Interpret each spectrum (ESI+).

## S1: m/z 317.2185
70.0655;262 C4H8N+
72.0811;481 C4H10N+
84.0810;763 C5H10N+
86.0966;999 C5H12N+
90.0551;225 C3H8NO2+
116.0709;714 C5H10NO2+
129.1026;962 C6H13N2O+
130.0867;469 C6H12NO2+
132.1023;341 C6H14NO2+
133.0612;255 C4H9N2O3+
137.0463;636 C5H5N4O+
143.1182;844 C7H15N2O+
147.1132;471 C6H15N2O2+
157.1338;395 C8H17N2O+
158.0926;220 C6H12N3O2+
182.0817;262
183.1133;411 C9H15N2O2+
317.2186;517 C14H29N4O4+ (precursor)
Assignment: C14H29N4O4+; most likely C14H28N4O4 as [M+H]+. No structure assigned. tR 0.4 min.

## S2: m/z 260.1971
69.0702;41 C5H9+
72.0811;129 C4H10N+
84.0810;999 C5H10N+
85.0843;50
86.0966;836 C5H12N+
101.1075;48 C5H13N2+
129.1025;241 C6H13N2O+
130.0502;40 C5H8NO3+
130.0866;67 C6H12NO2+
143.1182;163 C7H15N2O+
147.1131;157 C6H15N2O2+
148.0607;141
171.1130;55 C8H15N2O2+ (C4H11NO lost)
243.1705;135 C12H23N2O3+ (NH3 lost)
260.1971;285 C12H26N3O3+ (precursor)
Assignment: C12H26N3O3+; most likely C12H25N3O3 as [M+H]+. No structure assigned. tR 0.4 min.
Chance of each structure for C12H25N3O3 [M+H]+: isoleucyl-lysine, CCC(C)C(N)C(=O)NC(CCCCN)C(=O)O: 17%; leucyllysine, CC(C)CC(N)C(=O)NC(CCCCN)C(=O)O: 10%; H-Lys-Leu-OH, CC(C)CC(NC(=O)C(N)CCCCN)C(=O)O: 4%; Lysyl-Isoleucine, CCC(C)C(NC(=O)C(N)CCCCN)C(=O)O: 4%; something else: 65%

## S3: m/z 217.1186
56.0500;58 C3H6N+
70.0655;137 C4H8N+ pyrrolinium (proline/pyrrolidine immonium)
72.0811;111 C4H10N+
74.0604;703 C3H8NO+
84.0809;52 C5H10N+
86.0966;192 C5H12N+
116.0708;999 C5H10NO2+
117.0741;50
118.0864;81
173.1288;70
199.1082;67 C9H15N2O3+ (H2O lost)
217.1185;194 C9H17N2O4+ (precursor)
Assignment: Level 2: H-thr-pro-oh | C9H16N2O4 | [M+H]+ | OC(C)C(N)C(=O)N1CCCC1C(=O)O. tR 0.3 min.

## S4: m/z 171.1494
70.0655;194 C4H8N+
72.0811;61 C4H10N+ (C5H9NO lost)
96.0683;41
100.0758;340 C5H10NO+ (C4H9N lost)
116.0709;605
125.0713;75
126.0917;999 C7H12NO+ (C2H7N lost)
127.0505;42
127.0869;68 C6H11N2O+ (C3H8 lost)
128.0234;48
130.0172;57
153.1025;62
171.1494;198 C9H19N2O+ (precursor)
Assignment: Ion formula C9H19N2O+; adduct and structure open. tR 0.3 min.

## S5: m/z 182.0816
87.0442;972 C4H7O2+ (C5H5NO lost)
96.0445;999 C5H6NO+ (C4H6O2 lost)
97.0479;48
109.0763;90
110.0602;43 C6H8NO+ (C3H4O2 lost)
113.9640;151
119.0494;110 C8H7O+ (CH5NO2 lost)
123.0443;175 C7H7O2+ (C2H5NO lost)
123.0919;42
136.0761;552 C8H10NO+ (CH2O2 lost)
137.0462;176
137.0793;50
141.9589;41
147.0444;96 C9H7O2+ (H2O + NH3 lost)
165.0549;212 C9H9O3+ (NH3 lost)
182.0817;955 C9H12NO3+ (precursor)
Assignment: Ion formula C9H12NO3+; adduct and structure open. tR 0.3 min.

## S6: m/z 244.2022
100.0758;999 C5H10NO+
101.0792;52
114.0916;138 C6H12NO+
128.1073;114 C7H14NO+
227.1757;51 C12H23N2O2+ (NH3 lost)
244.2022;849 C12H26N3O2+ (precursor)
Assignment: C12H26N3O2+; most likely C12H25N3O2 as [M+H]+. No structure assigned. Likely class: Carboxylic acids and derivatives. tR 0.4 min.
Chance of each structure for C12H25N3O2 [M+H]+: CCC(=O)NCCCCNCCCNC(C)=O (in silico): 17%; CCC(=O)NCCCNCCCCNC(C)=O (in silico): 4%; something else: 79%

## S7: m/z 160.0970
60.0812;94 C3H10N+
70.0655;48 C4H8N+ (C3H6O3 lost)
86.0602;94 C4H8NO+ (C3H6O2 lost)
98.0602;643 C5H8NO+ (C2H6O2 lost)
101.0599;146 C5H9O2+ (C2H5NO lost)
124.0760;99 C7H10NO+ (2 H2O lost)
142.0866;999 C7H12NO2+ (H2O lost)
143.0899;84
160.0970;396 C7H14NO3+ (precursor)
Assignment: Ion formula C7H14NO3+; adduct and structure open. Likely class: Pyrrolidines. tR 0.4 min.

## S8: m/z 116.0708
55.0184;145 C3H3O+ (C2H7NO lost)
55.0548;86 C4H7+ (CH3NO2 lost)
56.0500;24 C3H6N+ (C2H4O2 lost)
57.0340;21 C3H5O+ (C2H5NO lost)
70.0655;477 C4H8N+ (CH2O2 lost)
71.0495;56 C4H7O+ (CH3NO lost)
71.0688;21
72.0811;34
74.0603;42
98.0601;403 C5H8NO+ (H2O lost)
99.0634;21
116.0708;999 C5H10NO2+ (precursor)
Assignment: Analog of 5-aminolevulinic acid (NCC(=O)CCC(=O)O); mass difference -15.9949, -O. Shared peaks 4, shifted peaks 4. Ion C5H10NO2+, neutral C5H9NO2. The link is tentative. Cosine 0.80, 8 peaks. Possibly an in-source product of S3. tR 0.3 min.

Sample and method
Sample origin: Homo sapiens
MS platform: Q Exactive
Study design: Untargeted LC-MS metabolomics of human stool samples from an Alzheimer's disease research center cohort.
Material: stool
Data set: U19 Stanford ADRC Samples
